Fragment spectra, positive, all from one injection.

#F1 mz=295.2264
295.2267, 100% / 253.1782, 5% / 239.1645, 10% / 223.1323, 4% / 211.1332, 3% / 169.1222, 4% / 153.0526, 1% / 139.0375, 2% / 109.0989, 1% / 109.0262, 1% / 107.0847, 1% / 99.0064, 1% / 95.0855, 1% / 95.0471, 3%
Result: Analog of Photopyrone E (CCCCCCCCCCc1c(O)cc(CC(C)C)oc1=O); mass difference -14.0157, -CH2. (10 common, 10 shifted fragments) Formula C18H30O3, [M+H]+. Reads as one CH2 fewer (demethylated form or lower homolog). The formula is firmer than the structure. tR 10.8 min.

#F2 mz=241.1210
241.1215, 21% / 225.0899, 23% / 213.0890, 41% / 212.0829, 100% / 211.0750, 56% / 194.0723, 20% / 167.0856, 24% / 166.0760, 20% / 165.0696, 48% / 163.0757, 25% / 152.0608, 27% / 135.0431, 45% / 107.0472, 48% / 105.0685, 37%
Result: The ion is best explained as C16H17O2+. tR 7.9 min.

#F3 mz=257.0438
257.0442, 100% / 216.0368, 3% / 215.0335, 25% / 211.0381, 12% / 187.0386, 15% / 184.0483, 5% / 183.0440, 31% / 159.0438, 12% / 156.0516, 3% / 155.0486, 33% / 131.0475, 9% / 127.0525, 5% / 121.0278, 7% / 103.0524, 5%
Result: Assigned ions: 183.0440 C12H7O2+, 155.0486 C11H7O+. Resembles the [M+H]+ spectrum of Emodin (Cc1cc(O)c2c(c1)C(=O)c1cc(O)cc(O)c1C2=O, m/z 271.0601); the precursor differs by -CH2. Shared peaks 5, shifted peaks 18. Ion C14H9O5+, neutral C14H8O5. Suggests one CH2 fewer (demethylated form or lower homolog). The scaffold is a hypothesis. tR 8.0 min.

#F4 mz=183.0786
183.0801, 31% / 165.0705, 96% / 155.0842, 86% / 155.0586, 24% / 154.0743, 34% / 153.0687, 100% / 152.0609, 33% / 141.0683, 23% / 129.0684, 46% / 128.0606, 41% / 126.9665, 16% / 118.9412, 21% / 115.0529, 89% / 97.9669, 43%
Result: Ion formula C13H11O+; adduct and structure open. Confidence 0.99. tR 8.1 min.

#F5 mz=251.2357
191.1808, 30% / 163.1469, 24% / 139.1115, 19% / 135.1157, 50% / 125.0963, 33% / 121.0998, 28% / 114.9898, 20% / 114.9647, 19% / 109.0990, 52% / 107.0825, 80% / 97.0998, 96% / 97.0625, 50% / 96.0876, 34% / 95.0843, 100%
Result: Ion formula C17H31O+; adduct and structure open. Confidence 0.92. tR 10.4 min.

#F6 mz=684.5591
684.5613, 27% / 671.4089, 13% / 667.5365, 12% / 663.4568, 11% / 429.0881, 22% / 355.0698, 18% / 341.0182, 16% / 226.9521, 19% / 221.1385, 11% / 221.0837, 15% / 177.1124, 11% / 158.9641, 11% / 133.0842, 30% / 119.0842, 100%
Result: Main product ions: 667.5365 C36H75O10+, 119.0842 C9H11+. C36H78NO10+; most likely C36H74O10 as [M+NH4]+. No structure assigned. Likely class: Organooxygen compounds. Confidence 0.91. tR 14.7 min.
Ranked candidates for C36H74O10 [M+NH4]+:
  CCCCCCCCCCCCCCCCCCOCCOCCOCCOCCOCCOCCOCCOCCOCCO, p=0.26
  CCCCCCCCCCCCCCCCOCC(C)OCC(C)OCCOCCOCCOCCOCCOCCOCCO, p=0.11
  none of these, p=0.63

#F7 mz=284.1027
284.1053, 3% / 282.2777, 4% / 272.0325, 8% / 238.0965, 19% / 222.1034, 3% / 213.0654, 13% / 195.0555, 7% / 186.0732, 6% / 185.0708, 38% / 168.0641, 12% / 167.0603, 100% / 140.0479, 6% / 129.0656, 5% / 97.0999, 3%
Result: C15H14N3O3+; most likely C15H13N3O3 as [M+H]+. No structure assigned. Likely class: Indoles and derivatives. Confidence 0.96. tR 7.2 min.
Ranked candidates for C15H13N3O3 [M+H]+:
  2-(9H-pyrido[3,4-b]indole-3-carbonylamino)propanoic acid, CC(NC(=O)c1cc2c(cn1)[nH]c1ccccc12)C(=O)O, p=0.51
  CC(NC(=O)c1nccc2c1[nH]c1ccccc12)C(=O)O (in silico), p=0.08
  none of these, p=0.41

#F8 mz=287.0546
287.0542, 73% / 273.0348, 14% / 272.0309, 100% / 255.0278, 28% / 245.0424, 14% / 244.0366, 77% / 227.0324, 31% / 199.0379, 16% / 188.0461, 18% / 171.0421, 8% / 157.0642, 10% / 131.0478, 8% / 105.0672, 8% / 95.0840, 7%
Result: Level 4: C15H11O6+. tR 8.0 min.

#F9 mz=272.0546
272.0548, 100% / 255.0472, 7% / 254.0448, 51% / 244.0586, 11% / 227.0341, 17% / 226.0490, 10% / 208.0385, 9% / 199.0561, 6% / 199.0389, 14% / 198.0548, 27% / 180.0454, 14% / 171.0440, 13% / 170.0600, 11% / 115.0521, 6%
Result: Assigned ions: 254.0448 C14H8NO4+, 198.0548 C12H8NO2+. C14H10NO5+; most likely C14H9NO5 as [M+H]+. No structure assigned. Confidence 0.99. tR 7.3 min.

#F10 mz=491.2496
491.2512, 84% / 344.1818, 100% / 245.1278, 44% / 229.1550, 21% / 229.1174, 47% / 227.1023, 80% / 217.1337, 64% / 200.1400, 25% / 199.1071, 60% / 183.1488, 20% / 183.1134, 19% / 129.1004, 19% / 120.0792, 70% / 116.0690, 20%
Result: C24H35N4O7+; most likely C24H34N4O7 as [M+H]+. No structure assigned. Likely class: Polypeptides. Confidence 0.96. tR 4.8 min.
Ranked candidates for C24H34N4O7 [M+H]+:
  CC(C)C(NC(=O)C(CCC(=O)O)NC(=O)C1CCCN1C(=O)C(N)Cc1ccccc1)C(=O)O (in silico), p=0.23
  none of these, p=0.77

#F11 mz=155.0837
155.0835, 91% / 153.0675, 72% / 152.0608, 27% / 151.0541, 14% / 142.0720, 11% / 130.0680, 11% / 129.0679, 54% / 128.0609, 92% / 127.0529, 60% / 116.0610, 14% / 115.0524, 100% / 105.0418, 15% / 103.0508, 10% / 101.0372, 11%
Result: Fragment formulas: 127.0529 C10H7+, 115.0524 C9H7+. Ion formula C12H11+; adduct and structure open. Confidence 1.00. tR 8.1 min.

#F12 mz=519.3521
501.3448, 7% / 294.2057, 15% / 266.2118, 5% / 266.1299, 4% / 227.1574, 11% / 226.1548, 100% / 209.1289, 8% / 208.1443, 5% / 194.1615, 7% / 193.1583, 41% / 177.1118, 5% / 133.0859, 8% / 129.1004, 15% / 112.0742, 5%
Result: C28H47N4O5+; most likely C28H46N4O5 as [M+H]+. No structure assigned. Likely class: Carboxylic acids and derivatives. Confidence 0.99. tR 9.0 min.
Ranked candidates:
  CC(C)CCCCCC=CC=CC(=O)NC(C(=O)NC1CCCCNC(=O)C=CC(C)NC1=O)C(C)O as [M+H]+, p=0.43
  CC(C)CCCCCC=CC=CC(=O)NC(C(=O)NC1CC(O)CCNC(=O)CCC(C)NC1=O)C(C)O as [M+H-H2O]+, p=0.06
  none of these, p=0.51

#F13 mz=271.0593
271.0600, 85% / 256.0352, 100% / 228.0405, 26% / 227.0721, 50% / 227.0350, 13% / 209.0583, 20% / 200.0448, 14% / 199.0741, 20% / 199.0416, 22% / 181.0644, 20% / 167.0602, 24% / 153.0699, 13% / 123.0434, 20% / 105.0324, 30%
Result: Ion formula C15H11O5+; adduct and structure open. Confidence 0.90. tR 6.7 min.

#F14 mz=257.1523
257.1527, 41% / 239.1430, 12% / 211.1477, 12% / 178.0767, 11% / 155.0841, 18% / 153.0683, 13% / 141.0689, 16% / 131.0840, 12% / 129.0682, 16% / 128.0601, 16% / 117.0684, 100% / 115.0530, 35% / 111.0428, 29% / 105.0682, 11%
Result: Ion formula probably C17H21O2+. Another ion of the same compound would help confirm this. Confidence 0.73. tR 8.2 min.

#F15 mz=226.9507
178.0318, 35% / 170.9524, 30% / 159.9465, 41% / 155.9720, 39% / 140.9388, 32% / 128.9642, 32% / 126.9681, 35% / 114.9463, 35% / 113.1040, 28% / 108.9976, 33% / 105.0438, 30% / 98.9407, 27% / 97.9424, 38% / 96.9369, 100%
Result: Unassigned. tR 14.4 min.

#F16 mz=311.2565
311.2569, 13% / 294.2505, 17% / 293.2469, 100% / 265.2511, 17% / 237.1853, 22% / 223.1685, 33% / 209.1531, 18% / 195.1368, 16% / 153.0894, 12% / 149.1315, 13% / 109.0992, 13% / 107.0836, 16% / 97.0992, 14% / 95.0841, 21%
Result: Ion formula C19H35O3+; adduct and structure open. Confidence 1.00. tR 11.5 min.

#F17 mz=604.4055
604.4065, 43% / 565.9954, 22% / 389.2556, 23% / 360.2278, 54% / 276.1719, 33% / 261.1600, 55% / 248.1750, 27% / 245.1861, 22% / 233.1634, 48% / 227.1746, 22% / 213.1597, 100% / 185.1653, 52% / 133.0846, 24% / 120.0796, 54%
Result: Peaks explained: 360.2278 C20H30N3O3+, 233.1634 C14H21N2O+, 120.0796 C8H10N+. C32H54N5O6+; most likely C32H53N5O6 as [M+H]+. No structure assigned. Confidence 0.94. tR 7.9 min.

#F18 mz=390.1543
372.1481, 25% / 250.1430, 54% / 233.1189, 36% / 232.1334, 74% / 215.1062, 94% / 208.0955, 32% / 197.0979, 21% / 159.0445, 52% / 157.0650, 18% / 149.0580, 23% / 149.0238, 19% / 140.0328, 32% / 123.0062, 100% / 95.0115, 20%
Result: C20H24NO7+; most likely C20H23NO7 as [M+H]+. No structure assigned. Confidence 0.96. tR 7.2 min.
Ranked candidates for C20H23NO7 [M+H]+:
  AI-77-F, CC(C)CC(NC(=O)C(O)C1C=CC(=O)O1)C1Cc2cccc(O)c2C(=O)O1, p=0.24
  CC(C)CC(NC(=O)C=C1C=CC(=O)O1)C(O)Cc1cccc(O)c1C(=O)O (in silico), p=0.03
  none of these, p=0.73

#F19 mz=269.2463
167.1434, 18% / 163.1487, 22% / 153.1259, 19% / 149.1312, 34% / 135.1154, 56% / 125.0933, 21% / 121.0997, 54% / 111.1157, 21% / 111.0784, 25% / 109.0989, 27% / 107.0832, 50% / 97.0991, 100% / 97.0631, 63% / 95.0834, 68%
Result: Ion formula C17H33O2+; adduct and structure open. Confidence 1.00. tR 10.2 min.

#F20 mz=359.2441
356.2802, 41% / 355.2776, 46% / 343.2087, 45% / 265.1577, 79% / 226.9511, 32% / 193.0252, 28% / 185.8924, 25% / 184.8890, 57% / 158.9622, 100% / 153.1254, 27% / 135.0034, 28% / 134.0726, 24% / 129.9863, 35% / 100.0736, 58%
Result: Unassigned. tR 12.5 min.

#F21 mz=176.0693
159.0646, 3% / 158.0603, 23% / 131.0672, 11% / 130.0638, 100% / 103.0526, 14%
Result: Peaks explained: 158.0603 C10H8NO+, 130.0638 C9H8N+, 103.0526 C8H7+. C10H10NO2+; most likely C10H9NO2 as [M+H]+. No structure assigned. Confidence 0.79. tR 1.7 min.
Ranked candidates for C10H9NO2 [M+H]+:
  Indole-3-acetic acid, O=C(O)Cc1c[nH]c2ccccc12, p=0.31
  Indole-2-acetic acid, O=C(O)Cc1cc2ccccc2[nH]1, p=0.12
  none of these, p=0.57

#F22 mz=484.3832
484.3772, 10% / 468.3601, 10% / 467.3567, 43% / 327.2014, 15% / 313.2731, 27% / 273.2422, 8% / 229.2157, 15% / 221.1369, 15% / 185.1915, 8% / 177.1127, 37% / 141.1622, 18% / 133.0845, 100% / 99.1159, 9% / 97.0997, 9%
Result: Main product ions: 467.3567 C24H51O8+, 133.0845 C6H13O3+. Ion formula C24H54NO8+; adduct and structure open. Likely class: Organooxygen compounds. Confidence 1.00. tR 10.3 min.

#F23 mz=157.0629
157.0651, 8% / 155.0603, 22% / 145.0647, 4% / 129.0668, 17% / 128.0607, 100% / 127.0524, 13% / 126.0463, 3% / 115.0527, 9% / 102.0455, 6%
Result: Fragment formulas: 127.0524 C10H7+, 115.0527 C9H7+. Ion formula C11H9O+; adduct and structure open. Confidence 1.00. tR 7.1 min.

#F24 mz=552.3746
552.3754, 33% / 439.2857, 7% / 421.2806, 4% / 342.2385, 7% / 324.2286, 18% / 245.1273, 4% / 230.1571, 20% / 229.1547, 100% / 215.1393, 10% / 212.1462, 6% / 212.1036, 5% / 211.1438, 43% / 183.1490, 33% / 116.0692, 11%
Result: Assigned ions: 439.2857 C22H39N4O5+, 324.2286 C17H30N3O3+, 183.1490 C10H19N2O+, 116.0692 C5H10NO2+. C28H50N5O6+; most likely C28H49N5O6 as [M+H]+. No structure assigned. Likely class: Carboxylic acids and derivatives. Confidence 0.91. tR 6.0 min.
Ranked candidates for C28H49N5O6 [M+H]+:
  CCC(C)C(N)C(=O)N1CCCC1C(=O)NC(C(=O)N1CCCC1C(=O)NC(C(=O)O)C(C)CC)C(C)CC (in silico), p=0.16
  CC(C)CC(N)C(=O)N1CCCC1C(=O)NC(CC(C)C)C(=O)N1CCCC1C(=O)NC(CC(C)C)C(=O)O, p=0.05
  none of these, p=0.79

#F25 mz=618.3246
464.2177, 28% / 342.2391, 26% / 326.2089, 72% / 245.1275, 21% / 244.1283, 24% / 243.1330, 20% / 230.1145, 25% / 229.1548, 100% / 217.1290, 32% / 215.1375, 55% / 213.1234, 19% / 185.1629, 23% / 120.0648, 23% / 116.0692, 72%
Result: No confident match or formula. tR 6.0 min.

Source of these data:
Source: Photorhabdus
Instrument: impact
Preparation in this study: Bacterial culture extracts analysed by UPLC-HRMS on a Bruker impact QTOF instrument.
Title: Xenorhabdus Photorhabdus GoetheUni
Accession: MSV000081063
